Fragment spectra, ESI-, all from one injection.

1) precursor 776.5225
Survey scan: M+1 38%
strong (>30%): 301.2170 [C20H29O2-] 776.5219 [C44H75NO8P- (precursor)]
medium (5-30%): 241.2177 [C15H29O2-] 257.2285 267.2342 277.1407 281.2475 403.2598 492.3090 [C24H47NO7P-] 671.5825
Assignment: Ion C44H75NO8P-, likely [M-H]- of C44H76NO8P; structure open. (p = 0.99). It comes off at 10.6 min. Energy setting: 30.

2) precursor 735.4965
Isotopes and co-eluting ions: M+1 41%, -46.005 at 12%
strong (>30%): 283.2644 [C18H35O2-] 301.2169 [C20H29O2-]
medium (5-30%): 110.9852 [CH4O4P-] 167.0118 [C4H8O5P-] 257.2283 [C19H29-] 284.2677 451.2855
weak (<5%): 118.0625 203.1813 [C15H23-]
Assignment: The ion is C42H72O8P-. (p = 0.99). It comes off at 10.6 min. Energy setting: 30.

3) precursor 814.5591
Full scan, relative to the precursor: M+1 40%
strong (>30%): 267.2317 279.2330 [C18H31O2-]
medium (5-30%): 169.0842 279.1971 [C17H27O3-] 280.2341 472.6958 492.3094 [C24H47NO7P-] 754.5397 [C42H77NO8P- (loss of C2H4O2)]
Assignment: Lipid: PC 17:1_18:2 (C43H80NO8P, [M+HCOO]-). Chain lengths come from the fragments; sn-positions and double-bond positions are open. It comes off at 10.6 min. Energy setting: 30.

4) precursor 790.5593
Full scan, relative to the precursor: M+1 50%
strong (>30%): 241.2171 [C15H29O2-] 267.2328 [C17H31O2-] 281.2486 [C18H33O2-] 716.5231 [C39H75NO8P- (loss of C3H6O2)]
medium (5-30%): 227.2016 [C14H27O2-] 717.5261
weak (<5%): 168.0426 [C4H11NO4P-] 268.2368 466.2958 492.3087 [C24H47NO7P-]
Assignment: PC 15:0_17:1, C40H78NO8P, [M+CH3COO]-; phosphatidylcholine by its class-specific fragments. Chain lengths come from the fragments; sn-positions and double-bond positions are open. It comes off at 10.6 min. Energy setting: 30.

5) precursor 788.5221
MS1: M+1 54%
strong (>30%): 301.2172 [C20H29O2-] 307.2640 [C20H35O2-]
medium (5-30%): 140.0122 [C2H7NO4P-] 196.0382 [C5H11NO5P-] 257.2270 [C19H29-] 302.2211 504.3086 [C25H47NO7P-] 788.5223 [C45H75NO8P- (precursor)]
weak (<5%): 203.1809 [C15H23-] 307.3085 308.2687
Assignment: [M-H]- of PE 20:2_20:5, C45H76NO8P (rule-based lipid annotation). Double-bond positions are not determined. It comes off at 10.6 min. Energy setting: 30.

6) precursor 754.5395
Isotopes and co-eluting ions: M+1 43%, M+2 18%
strong (>30%): 267.2330 [C17H31O2-] 279.2329 [C18H31O2-]
medium (5-30%): 265.2172 [C17H29O2-] 754.5408 [C42H77NO8P- (precursor)]
weak (<5%): 280.2361
Assignment: Ion C42H77NO8P-, likely [M-H]- of C42H78NO8P; structure open. (p = 1.00). It comes off at 10.6 min. Energy setting: 30.

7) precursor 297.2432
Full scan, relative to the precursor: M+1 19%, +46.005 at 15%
strong (>30%): 297.2433 [C18H33O3- (precursor)]
weak (<5%): 57.0346 [C3H5O-] 59.0138 [C2H3O2-] 73.0293 [C3H5O2-] 83.0500 [C5H7O-] 87.0086 [C3H3O3-] 97.0660 [C6H9O-] 99.0450 [C5H7O2-] 111.0452 [C6H7O2-] 111.0815 [C7H11O-] 121.0294 123.0812 [C8H11O-] 125.0607 [C7H9O2-] 127.0397 [C6H7O3-] 139.0768 [C8H11O2-] 155.0714 [C8H11O3-] 215.0913 253.1440 253.1808 [C15H25O3- (loss of C3H8)] 253.2171 [C16H29O2- (loss of C2H4O)] 253.2530 [C17H33O- (loss of CO2)] 279.1964
Assignment: The ion is C18H33O3-. (p = 0.99). It comes off at 10.7 min. Energy setting: 30.

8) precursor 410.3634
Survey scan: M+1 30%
strong (>30%): 337.3492 382.3689 [C24H48NO2- (loss of CO)]
medium (5-30%): 168.1151 224.0473
Assignment: The ion is C25H48NO3-. (p = 0.96). It comes off at 10.7 min. Energy setting: 30.

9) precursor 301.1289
strong (>30%): 59.0137 [C2H3O2-]
medium (5-30%): 52.0165 57.0346 [C3H5O-] 87.0091 [C3H3O3-] 87.0452 [C4H7O2-] 113.0613 [C6H9O2-] 125.9871 127.0768 [C7H11O2-] 143.8968 228.2771
Assignment: The ion is C14H21O7-. (p = 0.96). It comes off at 10.7 min. Energy setting: 30.

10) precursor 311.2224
strong (>30%): 71.9700 223.2069 [C15H27O- (loss of C3H4O3)] 267.1974 [C16H27O3- (loss of C2H4O)] 311.2219 [C18H31O4- (precursor)]
Assignment: The ion is C18H31O4-. (p = 0.94). It comes off at 10.7 min. Energy setting: 30.

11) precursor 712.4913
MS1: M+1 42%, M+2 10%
strong (>30%): 255.2327 [C16H31O2-] 277.2171 [C18H29O2-]
medium (5-30%): 278.2204 452.2780 [C21H43NO7P-] 712.4915 [C39H71NO8P- (precursor)]
weak (<5%): 140.0116 [C2H7NO4P-]
Assignment: Level 3: PE 16:0_18:3 | C39H72NO8P | [M-H]-. Chain lengths come from the fragments; sn-positions and double-bond positions are open. It comes off at 10.8 min. Energy setting: 30.

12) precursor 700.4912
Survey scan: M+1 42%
strong (>30%): 239.2015 [C15H27O2-] 253.2171 [C16H29O2-] 267.2329 [C17H31O2-] 279.2329 [C18H31O2-] 281.2485 [C18H33O2-]
medium (5-30%): 140.0118 [C2H7NO4P-] 196.0378 [C5H11NO5P-] 241.2172 [C15H29O2-] 254.2208 268.2361 700.4921 [C38H71NO8P- (precursor)]
weak (<5%): 280.2365
Assignment: Level 3: PE 16:1_17:1 | C38H72NO8P | [M-H]-. Double-bond positions are not determined. It comes off at 10.8 min. Energy setting: 30.

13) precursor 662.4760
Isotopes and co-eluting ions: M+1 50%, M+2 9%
strong (>30%): 241.2171 [C15H29O2-] 255.2325 [C16H31O2-]
medium (5-30%): 140.0122 [C2H7NO4P-] 185.9435 [CHNO8P-] 213.1870 227.2020 [C14H27O2-] 241.2461 269.2493 [C17H33O2-] 292.1780 300.1809 [C15H26NO5-] 414.2918 585.2731 662.4769 [C35H69NO8P- (precursor)]
weak (<5%): 104.9962 621.5165
Assignment: phosphatidylethanolamine; PE 15:0_15:0; C35H70NO8P; [M-H]-. The spectrum gives chain length, not branching or attachment site. It comes off at 10.8 min. Energy setting: 30.

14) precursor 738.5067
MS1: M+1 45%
strong (>30%): 277.2172 [C18H29O2-] 281.2484 [C18H33O2-]
medium (5-30%): 278.2206 478.2936 [C23H45NO7P-] 738.5081 [C41H73NO8P- (precursor)]
weak (<5%): 140.0116 [C2H7NO4P-]
Assignment: [M-H]- of PE 18:1_18:3, C41H74NO8P (rule-based lipid annotation). Double-bond positions are not determined. It comes off at 10.8 min. Energy setting: 30.

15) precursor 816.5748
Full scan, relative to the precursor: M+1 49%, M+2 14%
strong (>30%): 253.2172 [C16H29O2-] 281.2484 [C18H33O2-] 742.5389 [C41H77NO8P- (loss of C3H6O2)]
medium (5-30%): 267.2328 [C17H31O2-] 279.2327 [C18H31O2-]
weak (<5%): 168.0430 [C4H11NO4P-] 254.2204 282.2517 506.3253 [C25H49NO7P-] 743.5433
Assignment: phosphatidylcholine; PC 16:1_18:1; C42H80NO8P; [M+CH3COO]-. Chain lengths come from the fragments; sn-positions and double-bond positions are open. It comes off at 10.8 min. Energy setting: 30.

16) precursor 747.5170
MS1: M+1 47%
strong (>30%): 255.2325 [C16H31O2-] 281.2479 [C18H33O2-] 747.5170 [C40H76O10P- (precursor)]
medium (5-30%): 152.9959 [C3H6O5P-] 267.2325 [C17H31O2-] 269.2485 [C17H33O2-] 324.7097 491.2815
Assignment: Level 3: PG 16:0_18:1 | C40H77O10P | [M-H]-. Chain lengths come from the fragments; sn-positions and double-bond positions are open. It comes off at 10.8 min. Energy setting: 30.

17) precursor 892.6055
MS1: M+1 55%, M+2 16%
strong (>30%): 305.2486 [C20H33O2-]
medium (5-30%): 303.2328 [C20H31O2-] 306.2516 307.2642 [C20H35O2-] 818.5723 [C47H81NO8P- (loss of C3H6O2)]
Assignment: PC 20:3_20:3, C48H84NO8P, [M+CH3COO]-; phosphatidylcholine by its class-specific fragments. It comes off at 10.8 min. Energy setting: 30.

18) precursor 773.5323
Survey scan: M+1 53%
strong (>30%): 281.2484 [C18H33O2-]
medium (5-30%): 152.9960 [C3H6O5P-] 282.2524 773.5334 [C42H78O10P- (precursor)]
Assignment: Fragments are those of a phosphatidylglycerol (or its isomer BMP). Mass fits PG 18:1_18:1, C42H79O10P, as [M-H]-. Chain lengths come from the fragments; sn-positions and double-bond positions are open. It comes off at 10.9 min. Energy setting: 30.

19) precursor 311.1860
strong (>30%): 223.0033 223.2068 [C15H27O- (loss of C2O4)] 267.1976
Assignment: The ion is C17H27O5-. (p = 0.99). It comes off at 10.9 min. Energy setting: 30.

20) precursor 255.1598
strong (>30%): 87.0085 [C3H3O3-] 110.0071 255.1603 [C14H23O4- (precursor)]
Assignment: The ion is C14H23O4-. Another ion of the same compound would help confirm this. (p = 0.95). It comes off at 10.9 min. Energy setting: 30.

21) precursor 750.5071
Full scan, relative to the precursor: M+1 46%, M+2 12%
strong (>30%): 269.2484 [C17H33O2-] 301.2172 [C20H29O2-]
medium (5-30%): 140.0116 [C2H7NO4P-] 196.0380 [C5H11NO5P-] 257.2274 [C19H29-] 302.2206 466.2937 [C22H45NO7P-] 750.5080 [C42H73NO8P- (precursor)]
Assignment: Level 3: PE 17:0_20:5 | C42H74NO8P | [M-H]-. It comes off at 11.0 min. Energy setting: 30.

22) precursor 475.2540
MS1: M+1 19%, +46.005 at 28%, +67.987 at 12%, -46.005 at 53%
strong (>30%): 59.0138 [C2H3O2-] 87.0083 [C3H3O3-] 315.0094
medium (5-30%): 79.0857 97.0665 [C6H9O-] 113.0610 [C6H9O2-]
Assignment: The ion is C23H39O10-. (p = 0.96). It comes off at 11.0 min. Energy setting: 30.

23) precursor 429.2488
strong (>30%): 59.0139 [C2H3O2-] 87.0085 [C3H3O3-] 224.7472 308.9769
medium (5-30%): 228.8204
Assignment: The ion is C22H37O8-. (p = 0.91). It comes off at 11.0 min. Energy setting: 30.

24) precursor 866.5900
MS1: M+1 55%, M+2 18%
strong (>30%): 281.2485 [C18H33O2-] 303.2329 [C20H31O2-]
medium (5-30%): 259.2429 [C19H31-] 304.2363 506.3248 [C25H49NO7P-] 792.5546 [C45H79NO8P- (loss of C3H6O2)]
weak (<5%): 168.0430 [C4H11NO4P-]
Assignment: Level 3: PC 18:1_20:4 | C46H82NO8P | [M+CH3COO]-. Chain lengths come from the fragments; sn-positions and double-bond positions are open. It comes off at 11.0 min. Energy setting: 30.

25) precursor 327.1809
strong (>30%): 59.0138 [C2H3O2-] 70.8763 183.0660 [C9H11O4-]
Assignment: The ion is C17H27O6-. (p = 0.91). It comes off at 11.0 min. Energy setting: 30.

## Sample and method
Sample origin: Caenorhabditis elegans
Acquired on: Thermo Orbitrap ID-X Tribrid
Preparation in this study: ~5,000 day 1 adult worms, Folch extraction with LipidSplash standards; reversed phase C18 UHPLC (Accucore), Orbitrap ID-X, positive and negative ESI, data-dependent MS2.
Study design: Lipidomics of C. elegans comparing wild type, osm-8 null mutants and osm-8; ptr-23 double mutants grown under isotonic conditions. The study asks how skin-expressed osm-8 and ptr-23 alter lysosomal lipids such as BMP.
Method: negative mode lipidomics, C18
Medium: NGM plates with OP50, 51 mM NaCl
Genotype: wild type
Material: whole worms (day 1 adults)
Time: day 1 adult
Dataset: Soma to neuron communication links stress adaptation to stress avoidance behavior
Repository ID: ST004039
